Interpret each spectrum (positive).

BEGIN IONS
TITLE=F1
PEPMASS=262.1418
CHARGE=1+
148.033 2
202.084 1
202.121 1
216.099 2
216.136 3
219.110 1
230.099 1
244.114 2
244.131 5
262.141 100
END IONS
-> Ion formula C15H20NO3+; adduct and structure open. (p = 0.99). RT 113 s.
Candidates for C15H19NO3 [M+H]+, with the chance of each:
CC1=C2C3OC(=O)C(C)C3CCC2(C)C=CC1=NO, p=0.13
not listed, p=0.87
Peaks:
202.084 C12H12NO2+ (C3H8O lost)
202.121 C13H16NO+ (C2H4O2 lost)
216.099 C13H14NO2+ (C2H6O lost)
216.136 C14H18NO+ (CH2O2 lost)
244.131 C15H18NO2+ (H2O lost)
262.141 precursor

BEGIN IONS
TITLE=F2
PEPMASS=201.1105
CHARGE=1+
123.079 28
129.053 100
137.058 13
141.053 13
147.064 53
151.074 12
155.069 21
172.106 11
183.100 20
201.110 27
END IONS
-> Ion formula C10H17O4+; adduct and structure open. (p = 0.99). RT 114 s.
Peaks:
123.079 C8H11O+ (C2H6O3 lost)
129.053 C6H9O3+ (C4H8O lost)
137.058 C8H9O2+ (C2H8O2 lost)
141.053 C7H9O3+ (C3H8O lost)
147.064 C6H11O4+ (C4H6 lost)
151.074 C9H11O2+ (CH6O2 lost)
155.069 C8H11O3+ (C2H6O lost)
183.100 C10H15O3+ (H2O lost)
201.110 precursor

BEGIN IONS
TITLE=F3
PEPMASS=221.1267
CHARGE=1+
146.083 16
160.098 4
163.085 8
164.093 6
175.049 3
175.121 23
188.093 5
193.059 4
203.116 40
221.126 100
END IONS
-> Ion formula C12H17N2O2+; adduct and structure open. (p = 1.00). RT 114 s.
Peaks:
146.083 C9H10N2+•
160.098 C10H12N2+•
163.085 C9H11N2O+ (C3H6O lost)
164.093 C9H12N2O+•
175.121 C11H15N2+ (CH2O2 lost)
188.093 C11H12N2O+•
203.116 C12H15N2O+ (H2O lost)
221.126 precursor

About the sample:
Listed for the study as a whole: Synechococcus, environmental samples
MS platform: Orbitrap Fusion
Preparation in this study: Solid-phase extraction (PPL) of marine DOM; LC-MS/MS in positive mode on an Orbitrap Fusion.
Run details: method: positive mode MS2, Orbitrap Fusion; material: algal extract diluted in marine DOM
Dataset: DOM Interlab-LCMS 2021 - lab20
